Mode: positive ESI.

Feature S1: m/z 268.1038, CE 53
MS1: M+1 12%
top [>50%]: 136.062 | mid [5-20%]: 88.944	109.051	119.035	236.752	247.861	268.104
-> Ion C10H14N5O4+, likely [M+H]+ of C10H13N5O4; structure open. Likely class: Purine nucleosides. Observed at 0.7 min.
Chance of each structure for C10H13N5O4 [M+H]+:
  Adenosine, Nc1ncnc2c1ncn2C1OC(CO)C(O)C1O (30%)
  Nc1ncnc2c1ncn2C(CO)OC(C=O)CO (5%)
  4-(6-aminopurin-9-yl)-2-(hydroxymethyl)oxolane-3,4-diol, Nc1ncnc2c1ncn2C1(O)COC(CO)C1O (5%)
  2-(hydroxymethyl)-5-(2-imino-1H-purin-9-yl)oxolane-3,4-diol, N=c1nc2c(c[nH]1)ncn2C1OC(CO)C(O)C1O (3%)
  other (57%)
Peak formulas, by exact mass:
  109.051 C4H5N4+
  136.062 C5H6N5+
  268.104 precursor

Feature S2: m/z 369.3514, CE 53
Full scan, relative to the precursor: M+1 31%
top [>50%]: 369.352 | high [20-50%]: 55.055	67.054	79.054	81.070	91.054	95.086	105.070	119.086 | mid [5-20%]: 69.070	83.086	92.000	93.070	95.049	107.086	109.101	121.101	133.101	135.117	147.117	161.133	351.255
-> Composition C27H45+; not identified further. Observed at 0.9 min.
Peak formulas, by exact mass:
  55.055 C4H7+
  67.054 C5H7+
  69.070 C5H9+
  79.054 C6H7+
  81.070 C6H9+
  83.086 C6H11+
  91.054 C7H7+
  93.070 C7H9+
  95.086 C7H11+
  105.070 C8H9+
  107.086 C8H11+
  109.101 C8H13+
  119.086 C9H11+
  121.101 C9H13+
  133.101 C10H13+
  135.117 C10H15+
  147.117 C11H15+
  161.133 C12H17+
  369.352 precursor

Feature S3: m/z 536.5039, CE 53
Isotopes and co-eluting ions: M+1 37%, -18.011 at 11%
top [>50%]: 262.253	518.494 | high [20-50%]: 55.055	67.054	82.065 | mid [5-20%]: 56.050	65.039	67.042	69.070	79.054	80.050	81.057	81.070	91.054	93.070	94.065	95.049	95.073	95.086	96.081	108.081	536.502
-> Ion C34H66NO3+, likely [M+H]+ of C34H65NO3; structure open. Likely class: Sphingolipids. Observed at 0.9 min.
Peak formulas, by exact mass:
  55.055 C4H7+
  56.050 C3H6N+
  65.039 C5H5+
  67.054 C5H7+
  69.070 C5H9+
  79.054 C6H7+
  80.050 C5H6N+
  81.070 C6H9+
  82.065 C5H8N+
  91.054 C7H7+
  93.070 C7H9+
  94.065 C6H8N+
  95.049 C6H7O+
  95.086 C7H11+
  96.081 C6H10N+
  108.081 C7H10N+
  262.253 C18H32N+
  518.494 C34H64NO2+
  536.502 precursor

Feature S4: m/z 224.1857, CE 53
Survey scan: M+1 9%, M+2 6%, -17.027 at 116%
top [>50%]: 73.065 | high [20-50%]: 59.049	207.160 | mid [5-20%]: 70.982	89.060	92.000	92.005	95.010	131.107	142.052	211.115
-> Ion C10H26NO4+, likely [M+NH4]+ of C10H22O4; structure open. Likely class: Organooxygen compounds. Observed at 1.0 min.
Peak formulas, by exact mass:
  59.049 C3H7O+
  73.065 C4H9O+
  89.060 C4H9O2+
  131.107 C7H15O2+
  207.160 C10H23O4+

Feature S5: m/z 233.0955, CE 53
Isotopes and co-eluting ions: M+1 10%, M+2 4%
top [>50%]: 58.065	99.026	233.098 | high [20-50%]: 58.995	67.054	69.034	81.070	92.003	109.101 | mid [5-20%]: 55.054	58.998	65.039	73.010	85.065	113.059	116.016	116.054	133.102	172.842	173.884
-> Not annotated. Observed at 1.0 min.

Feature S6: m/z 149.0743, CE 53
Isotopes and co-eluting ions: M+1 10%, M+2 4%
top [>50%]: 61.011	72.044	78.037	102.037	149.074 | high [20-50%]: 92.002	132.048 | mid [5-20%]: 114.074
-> Composition C5H13N2OS+; not identified further. Likely class: Carboxylic acids and derivatives. Observed at 1.1 min.
Peak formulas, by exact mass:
  61.011 C2H5S+
  72.044 C3H6NO+
  78.037 C2H8NS+
  102.037 C4H8NS+
  132.048 C5H10NOS+
  149.074 precursor

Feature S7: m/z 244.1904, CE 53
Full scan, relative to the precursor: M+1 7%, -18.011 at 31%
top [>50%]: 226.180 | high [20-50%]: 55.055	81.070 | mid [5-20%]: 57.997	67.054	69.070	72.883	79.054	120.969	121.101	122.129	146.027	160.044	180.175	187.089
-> Composition C13H26NO3+; not identified further. Observed at 1.3 min.
Peak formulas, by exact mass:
  55.055 C4H7+
  67.054 C5H7+
  69.070 C5H9+
  79.054 C6H7+
  81.070 C6H9+
  121.101 C9H13+
  180.175 C12H22N+
  226.180 C13H24NO2+

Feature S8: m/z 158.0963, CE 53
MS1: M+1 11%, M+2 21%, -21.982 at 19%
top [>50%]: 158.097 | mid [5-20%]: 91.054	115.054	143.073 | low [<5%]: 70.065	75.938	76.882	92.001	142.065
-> Ion C11H12N+, likely [M+H]+ of C11H11N; structure open. Observed at 1.3 min.
Chance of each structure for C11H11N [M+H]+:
  2,6-Dimethylquinoline, Cc1ccc2nc(C)ccc2c1 (14%)
  2,4-dimethylquinoline, Cc1cc(C)c2ccccc2n1 (8%)
  2,7-dimethylquinoline, Cc1ccc2ccc(C)nc2c1 (6%)
  2,8-dimethylquinoline, Cc1ccc2cccc(C)c2n1 (5%)
  other (67%)
Peak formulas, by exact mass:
  70.065 C4H8N+
  91.054 C7H7+
  115.054 C9H7+
  142.065 C10H8N+
  143.073 C10H9N+•
  158.097 precursor

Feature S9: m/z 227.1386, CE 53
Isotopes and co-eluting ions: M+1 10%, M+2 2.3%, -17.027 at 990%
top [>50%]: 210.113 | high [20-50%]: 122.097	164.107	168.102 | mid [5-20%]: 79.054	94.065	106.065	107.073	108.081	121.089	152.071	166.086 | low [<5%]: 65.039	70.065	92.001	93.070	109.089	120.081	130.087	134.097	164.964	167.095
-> Tentative composition C11H19N2O3+. Observed at 1.3 min.
Peak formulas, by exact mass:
  70.065 C4H8N+
  79.054 C6H7+
  94.065 C6H8N+
  106.065 C7H8N+
  108.081 C7H10N+
  120.081 C8H10N+
  121.089 C8H11N+•
  122.097 C8H12N+
  152.071 C8H10NO2+
  164.107 C10H14NO+
  166.086 C9H12NO2+
  168.102 C9H14NO2+
  210.113 C11H16NO3+

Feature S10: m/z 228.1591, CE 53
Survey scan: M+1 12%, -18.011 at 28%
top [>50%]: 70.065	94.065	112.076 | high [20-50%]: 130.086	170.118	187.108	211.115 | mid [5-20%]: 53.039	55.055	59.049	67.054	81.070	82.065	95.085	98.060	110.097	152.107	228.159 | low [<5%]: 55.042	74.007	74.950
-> Composition C12H22NO3+; not identified further. Observed at 1.3 min.
Peak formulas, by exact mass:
  53.039 C4H5+
  55.055 C4H7+
  59.049 C3H7O+
  67.054 C5H7+
  70.065 C4H8N+
  81.070 C6H9+
  82.065 C5H8N+
  94.065 C6H8N+
  95.085 C7H11+
  98.060 C5H8NO+
  110.097 C7H12N+
  112.076 C6H10NO+
  130.086 C6H12NO2+
  152.107 C9H14NO+
  170.118 C9H16NO2+
  228.159 precursor

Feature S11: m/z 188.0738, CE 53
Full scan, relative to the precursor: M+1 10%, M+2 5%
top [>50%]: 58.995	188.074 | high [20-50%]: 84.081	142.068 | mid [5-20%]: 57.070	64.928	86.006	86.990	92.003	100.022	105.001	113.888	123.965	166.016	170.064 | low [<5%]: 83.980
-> Composition C8H14NO2S+; not identified further. Likely class: Carboxylic acids and derivatives. Observed at 1.4 min.
Peak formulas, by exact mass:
  57.070 C4H9+
  58.995 C2H3S+
  84.081 C5H10N+
  86.006 C3H4NS+
  86.990 C3H3OS+
  100.022 C4H6NS+
  105.001 C3H5O2S+
  142.068 C7H12NS+
  170.064 C8H12NOS+
  188.074 precursor

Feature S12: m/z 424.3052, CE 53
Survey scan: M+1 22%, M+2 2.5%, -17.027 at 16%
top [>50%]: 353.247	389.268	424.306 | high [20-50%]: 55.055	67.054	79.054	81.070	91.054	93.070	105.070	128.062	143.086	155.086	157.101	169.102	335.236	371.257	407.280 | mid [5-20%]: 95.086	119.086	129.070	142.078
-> Composition C24H42NO5+; not identified further. Observed at 1.5 min.
Peak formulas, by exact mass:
  55.055 C4H7+
  67.054 C5H7+
  79.054 C6H7+
  81.070 C6H9+
  91.054 C7H7+
  93.070 C7H9+
  95.086 C7H11+
  105.070 C8H9+
  119.086 C9H11+
  128.062 C10H8+•
  129.070 C10H9+
  142.078 C11H10+•
  143.086 C11H11+
  155.086 C12H11+
  157.101 C12H13+
  169.102 C13H13+
  353.247 C24H33O2+
  389.268 C24H37O4+
  407.280 C24H39O5+
  424.306 precursor

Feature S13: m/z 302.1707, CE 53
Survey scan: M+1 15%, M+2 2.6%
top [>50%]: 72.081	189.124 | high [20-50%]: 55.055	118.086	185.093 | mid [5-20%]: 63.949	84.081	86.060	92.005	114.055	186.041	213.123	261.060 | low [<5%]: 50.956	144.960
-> Ion C13H24N3O5+, likely [M+H]+ of C13H23N3O5; structure open. Observed at 1.7 min.
Chance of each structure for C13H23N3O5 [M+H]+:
  CC(=O)NC(C)C(=O)NC(C)C(=O)NC(C(=O)O)C(C)C (in silico) (14%)
  other (86%)
Peak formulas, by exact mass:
  55.055 C4H7+
  72.081 C4H10N+
  84.081 C5H10N+
  86.060 C4H8NO+
  114.055 C5H8NO2+
  118.086 C5H12NO2+
  185.093 C8H13N2O3+
  189.124 C8H17N2O3+
  213.123 C10H17N2O3+

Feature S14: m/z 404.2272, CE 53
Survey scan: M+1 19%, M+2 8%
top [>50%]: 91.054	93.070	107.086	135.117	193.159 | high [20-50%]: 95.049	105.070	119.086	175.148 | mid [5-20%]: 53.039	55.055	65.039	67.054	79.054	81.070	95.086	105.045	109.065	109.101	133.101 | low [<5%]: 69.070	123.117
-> Ion C19H34NO8+, likely [M+NH4]+ of C19H30O8; structure open. Observed at 1.7 min.
Peak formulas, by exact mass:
  53.039 C4H5+
  55.055 C4H7+
  65.039 C5H5+
  67.054 C5H7+
  69.070 C5H9+
  79.054 C6H7+
  81.070 C6H9+
  91.054 C7H7+
  93.070 C7H9+
  95.049 C6H7O+
  95.086 C7H11+
  105.070 C8H9+
  107.086 C8H11+
  109.065 C7H9O+
  109.101 C8H13+
  119.086 C9H11+
  123.117 C9H15+
  133.101 C10H13+
  135.117 C10H15+
  175.148 C13H19+
  193.159 C13H21O+

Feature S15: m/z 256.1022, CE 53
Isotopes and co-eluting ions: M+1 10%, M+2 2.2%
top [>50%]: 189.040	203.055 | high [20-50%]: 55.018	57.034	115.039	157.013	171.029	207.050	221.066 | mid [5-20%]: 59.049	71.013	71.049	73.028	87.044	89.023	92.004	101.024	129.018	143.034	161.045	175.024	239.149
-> Ion C8H18NO8+, likely [M+NH4]+ of C8H14O8; structure open. Observed at 1.7 min.
Chance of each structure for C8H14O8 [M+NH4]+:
  mucic acid dimethyl ester, COC(=O)C(O)C(O)C(O)C(O)C(=O)OC (7%)
  COC1(O)C(O)C(O)OC1(CO)OC(C)=O (3%)
  other (90%)
Peak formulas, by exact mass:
  55.018 C3H3O+
  57.034 C3H5O+
  59.049 C3H7O+
  71.013 C3H3O2+
  71.049 C4H7O+
  73.028 C3H5O2+
  87.044 C4H7O2+
  89.023 C3H5O3+
  101.024 C4H5O3+
  115.039 C5H7O3+
  129.018 C5H5O4+
  143.034 C6H7O4+
  157.013 C6H5O5+
  161.045 C6H9O5+
  171.029 C7H7O5+
  175.024 C6H7O6+
  189.040 C7H9O6+
  203.055 C8H11O6+
  207.050 C7H11O7+
  221.066 C8H13O7+

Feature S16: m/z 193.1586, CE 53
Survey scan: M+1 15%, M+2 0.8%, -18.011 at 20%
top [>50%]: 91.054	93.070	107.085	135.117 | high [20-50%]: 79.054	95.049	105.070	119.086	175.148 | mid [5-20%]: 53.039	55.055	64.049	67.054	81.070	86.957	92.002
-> Composition C13H21O+; not identified further. Observed at 1.7 min.
Peak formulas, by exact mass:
  53.039 C4H5+
  55.055 C4H7+
  67.054 C5H7+
  79.054 C6H7+
  81.070 C6H9+
  91.054 C7H7+
  93.070 C7H9+
  95.049 C6H7O+
  105.070 C8H9+
  107.085 C8H11+
  119.086 C9H11+
  135.117 C10H15+
  175.148 C13H19+

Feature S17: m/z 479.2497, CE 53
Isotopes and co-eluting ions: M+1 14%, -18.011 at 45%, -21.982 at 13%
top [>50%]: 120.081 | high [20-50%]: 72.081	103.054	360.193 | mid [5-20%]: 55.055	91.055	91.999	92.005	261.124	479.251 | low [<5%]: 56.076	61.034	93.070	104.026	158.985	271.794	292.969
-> Ion C23H35N4O7+, likely [M+H]+ of C23H34N4O7; structure open. Observed at 1.8 min.
Peak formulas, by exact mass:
  55.055 C4H7+
  72.081 C4H10N+
  91.055 C7H7+
  91.999 CH2NO4+
  103.054 C8H7+
  120.081 C8H10N+
  261.124 C14H17N2O3+
  360.193 C19H26N3O4+
  479.251 precursor

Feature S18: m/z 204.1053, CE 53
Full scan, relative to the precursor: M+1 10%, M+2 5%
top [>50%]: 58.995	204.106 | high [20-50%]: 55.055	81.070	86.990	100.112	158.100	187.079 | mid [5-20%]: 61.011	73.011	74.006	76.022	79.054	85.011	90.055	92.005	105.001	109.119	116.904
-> Ion C9H18NO2S+, likely [M+H]+ of C9H17NO2S; structure open. Likely class: Carboxylic acids and derivatives. Observed at 1.8 min.
Chance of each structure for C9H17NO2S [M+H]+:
  2-pentyl-1,3-thiazolidine-4-carboxylic acid, CCCCCC1NC(C(=O)O)CS1 (28%)
  2-pentan-2-yl-1,3-thiazolidine-4-carboxylic acid, CCCC(C)C1NC(C(=O)O)CS1 (7%)
  other (65%)
Peak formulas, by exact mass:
  55.055 C4H7+
  58.995 C2H3S+
  61.011 C2H5S+
  73.011 C3H5S+
  74.006 C2H4NS+
  76.022 C2H6NS+
  79.054 C6H7+
  81.070 C6H9+
  85.011 C4H5S+
  86.990 C3H3OS+
  90.055 C3H8NO2+
  100.112 C6H14N+
  105.001 C3H5O2S+
  158.100 C8H16NS+
  187.079 C9H15O2S+
  204.106 precursor

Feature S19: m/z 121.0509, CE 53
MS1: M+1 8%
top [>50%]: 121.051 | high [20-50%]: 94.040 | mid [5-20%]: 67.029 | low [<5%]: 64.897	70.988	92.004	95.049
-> Ion C5H5N4+, likely [M+H]+ of C5H4N4; structure open. Observed at 2.0 min.
Chance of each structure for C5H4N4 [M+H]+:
  Purine, c1ncc2nc[nH]c2n1 (21%)
  other (79%)
Peak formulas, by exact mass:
  67.029 C3H3N2+
  94.040 C4H4N3+
  121.051 precursor

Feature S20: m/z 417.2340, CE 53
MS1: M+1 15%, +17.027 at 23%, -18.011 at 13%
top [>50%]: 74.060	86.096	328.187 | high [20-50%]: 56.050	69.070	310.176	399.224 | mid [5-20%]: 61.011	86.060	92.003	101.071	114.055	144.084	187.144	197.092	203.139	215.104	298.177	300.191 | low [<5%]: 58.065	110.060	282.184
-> Ion C18H33N4O7+, likely [M+H]+ of C18H32N4O7; structure open. Likely class: Carboxylic acids and derivatives. Observed at 2.0 min.
Chance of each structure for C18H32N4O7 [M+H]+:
  CCC(C)C(NC(=O)C(NC(=O)C(C)NC(C)=O)C(C)O)C(=O)NC(C)C(=O)O (in silico) (17%)
  other (83%)
Peak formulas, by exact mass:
  56.050 C3H6N+
  58.065 C3H8N+
  69.070 C5H9+
  74.060 C3H8NO+
  86.060 C4H8NO+
  86.096 C5H12N+
  101.071 C4H9N2O+
  110.060 C6H8NO+
  114.055 C5H8NO2+
  187.144 C9H19N2O2+
  197.092 C9H13N2O3+
  203.139 C9H19N2O3+
  215.104 C9H15N2O4+
  298.177 C14H24N3O4+
  300.191 C14H26N3O4+
  310.176 C15H24N3O4+
  328.187 C15H26N3O5+
  399.224 C18H31N4O6+

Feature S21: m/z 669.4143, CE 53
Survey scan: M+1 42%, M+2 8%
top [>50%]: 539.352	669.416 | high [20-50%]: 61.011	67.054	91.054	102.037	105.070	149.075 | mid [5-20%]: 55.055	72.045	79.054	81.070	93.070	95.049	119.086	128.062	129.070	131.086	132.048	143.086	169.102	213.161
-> Ion C35H61N2O8S+, likely [M+H]+ of C35H60N2O8S; structure open. Observed at 2.1 min.
Chance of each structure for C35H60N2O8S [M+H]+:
  CC(CCC(=O)SCCNC(=O)CCNC(=O)C(O)C(C)(C)CO)C1CCC2C3C(O)CC4CC(O)CCC4(C)C3CC(O)C12C (in silico) (17%)
  other (83%)
Peak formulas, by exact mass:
  55.055 C4H7+
  61.011 C2H5S+
  67.054 C5H7+
  72.045 C3H6NO+
  79.054 C6H7+
  81.070 C6H9+
  91.054 C7H7+
  93.070 C7H9+
  95.049 C6H7O+
  102.037 C4H8NS+
  105.070 C8H9+
  119.086 C9H11+
  128.062 C10H8+•
  129.070 C10H9+
  131.086 C10H11+
  132.048 C5H10NOS+
  143.086 C11H11+
  149.075 C5H13N2OS+
  169.102 C13H13+
  539.352 C29H51N2O5S+
  669.416 precursor

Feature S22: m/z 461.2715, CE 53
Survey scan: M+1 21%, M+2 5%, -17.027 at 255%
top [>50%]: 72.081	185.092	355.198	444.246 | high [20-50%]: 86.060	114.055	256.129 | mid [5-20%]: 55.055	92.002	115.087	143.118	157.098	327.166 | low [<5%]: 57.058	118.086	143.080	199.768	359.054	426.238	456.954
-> Ion C19H37N6O7+, likely [M+NH4]+ of C19H33N5O7; structure open. Likely class: Carboxylic acids and derivatives. Observed at 2.1 min.
Chance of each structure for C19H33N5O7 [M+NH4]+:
  CC(=O)NC(C)C(=O)NC(C)C(=O)NC(C)C(=O)NC(C(=O)NC(C)C(=O)O)C(C)C (in silico) (15%)
  other (85%)
Peak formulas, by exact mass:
  55.055 C4H7+
  72.081 C4H10N+
  86.060 C4H8NO+
  114.055 C5H8NO2+
  115.087 C5H11N2O+
  143.118 C7H15N2O+
  157.098 C7H13N2O2+
  185.092 C8H13N2O3+
  256.129 C11H18N3O4+
  327.166 C14H23N4O5+
  355.198 C16H27N4O5+
  444.246 C19H34N5O7+

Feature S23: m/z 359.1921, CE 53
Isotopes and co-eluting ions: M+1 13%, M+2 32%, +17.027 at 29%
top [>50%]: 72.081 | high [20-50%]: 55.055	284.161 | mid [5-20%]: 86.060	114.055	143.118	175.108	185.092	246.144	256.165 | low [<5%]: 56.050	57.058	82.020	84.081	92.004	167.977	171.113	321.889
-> Ion C15H27N4O6+, likely [M+H]+ of C15H26N4O6; structure open. Likely class: Polypeptides. Observed at 2.4 min.
Chance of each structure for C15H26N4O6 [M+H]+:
  CC(=O)NC(C)C(=O)NC(C)C(=O)NC(C(=O)NCC(=O)O)C(C)C (in silico) (20%)
  other (80%)
Peak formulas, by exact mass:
  55.055 C4H7+
  72.081 C4H10N+
  86.060 C4H8NO+
  114.055 C5H8NO2+
  143.118 C7H15N2O+
  171.113 C8H15N2O2+
  175.108 C7H15N2O3+
  185.092 C8H13N2O3+
  246.144 C10H20N3O4+
  256.165 C12H22N3O3+
  284.161 C13H22N3O4+

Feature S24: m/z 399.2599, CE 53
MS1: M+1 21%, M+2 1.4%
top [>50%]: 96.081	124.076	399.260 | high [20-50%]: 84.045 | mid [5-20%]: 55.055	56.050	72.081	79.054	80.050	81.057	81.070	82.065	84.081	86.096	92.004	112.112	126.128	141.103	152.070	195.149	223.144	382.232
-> Formula only (level 4): C19H34N4O5, [M+H]+. Observed at 2.4 min.
Peak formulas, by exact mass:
  55.055 C4H7+
  56.050 C3H6N+
  72.081 C4H10N+
  79.054 C6H7+
  80.050 C5H6N+
  81.070 C6H9+
  82.065 C5H8N+
  84.045 C4H6NO+
  84.081 C5H10N+
  86.096 C5H12N+
  96.081 C6H10N+
  112.112 C7H14N+
  124.076 C7H10NO+
  126.128 C8H16N+
  141.103 C7H13N2O+
  152.070 C8H10NO2+
  195.149 C11H19N2O+
  223.144 C12H19N2O2+
  399.260 precursor

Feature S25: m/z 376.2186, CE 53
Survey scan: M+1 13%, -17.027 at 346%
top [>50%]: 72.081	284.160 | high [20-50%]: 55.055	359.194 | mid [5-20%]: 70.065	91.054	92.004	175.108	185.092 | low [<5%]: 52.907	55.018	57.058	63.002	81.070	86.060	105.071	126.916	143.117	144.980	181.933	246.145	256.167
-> Ion C15H30N5O6+, likely [M+NH4]+ of C15H26N4O6; structure open. Observed at 2.5 min.
Chance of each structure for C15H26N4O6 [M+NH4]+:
  CC(=O)NC(C)C(=O)NC(C)C(=O)NC(C(=O)NCC(=O)O)C(C)C (in silico) (18%)
  other (82%)
Peak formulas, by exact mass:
  55.055 C4H7+
  70.065 C4H8N+
  72.081 C4H10N+
  91.054 C7H7+
  143.117 C7H15N2O+
  175.108 C7H15N2O3+
  185.092 C8H13N2O3+
  256.167 C12H22N3O3+
  284.160 C13H22N3O4+

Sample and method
Organism: Mus musculus
Acquired on: Thermo Q Exactive Orbitrap
Preparation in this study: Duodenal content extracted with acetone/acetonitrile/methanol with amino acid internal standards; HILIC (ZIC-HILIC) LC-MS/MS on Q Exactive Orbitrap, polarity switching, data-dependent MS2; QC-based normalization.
Treatment: vehicle (saline)
Material: duodenum intestinal content
Time: 4 h after injection
Run details: sample source: Intestinal content; chromatography: HILIC; Merck SeQuant ZIC-HILIC (150 x 2.1 mm, 5 µm)
Study: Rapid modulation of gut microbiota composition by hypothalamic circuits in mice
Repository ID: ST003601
